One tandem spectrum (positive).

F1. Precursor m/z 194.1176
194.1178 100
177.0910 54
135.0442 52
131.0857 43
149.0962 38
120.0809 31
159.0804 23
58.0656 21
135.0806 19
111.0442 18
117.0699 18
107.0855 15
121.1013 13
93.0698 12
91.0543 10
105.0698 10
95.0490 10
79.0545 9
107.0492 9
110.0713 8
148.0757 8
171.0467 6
Ion formula C11H16NO2+; adduct and structure open. Confidence 0.99. RT 2.2 min.
Peaks: 194.1178 precursor | 177.0910 C11H13O2+ loss of NH3 | 159.0804 C11H11O+ loss of H2O + NH3 | 149.0962 C10H13O+ loss of CH3NO | 148.0757 C9H10NO+ loss of C2H6O | 135.0806 C9H11O+ loss of C2H5NO | 135.0442 C8H7O2+ loss of C3H9N | 131.0857 C10H11+ loss of CH5NO2 | 121.1013 C9H13+ loss of C2H3NO2 | 120.0809 C8H10N+ loss of C3H6O2 | 117.0699 C9H9+ loss of C2H7NO2 | 111.0442 C6H7O2+ loss of C5H9N | 107.0855 C8H11+ loss of C3H5NO2 | 107.0492 C7H7O+ loss of C4H9NO | 105.0698 C8H9+ loss of C3H7NO2 | 95.0490 C6H7O+ loss of C5H9NO | 93.0698 C7H9+ | 91.0543 C7H7+ | 79.0545 C6H7+ | 58.0656 C3H8N+

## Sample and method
Source: Mus musculus
Acquired on: Q-Exactive
Preparation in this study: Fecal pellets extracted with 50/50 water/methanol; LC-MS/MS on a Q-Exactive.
Study design: Fecal pellets were collected repeatedly over several weeks from male LDLR knockout mice on a high-fat diet. Mice were housed either in a chamber with intermittent hypoxia (IHH) or on the counter in room air, with different exposure durations. The study looks at how the exposure changes the fecal metabolome over time.
This injection: extract: 50/50 water/methanol; dose: 8 weeks; treatment: intermittent hypoxia (IHH); genotype: LDLR knockout; medium: high-fat diet; setting: In chamber; time: collection 11; cage: 1; latitude and longitude as deposited: 32.84 N, 117.26 W; material: feces
Project: Mouse Fecal Metabolites
MassIVE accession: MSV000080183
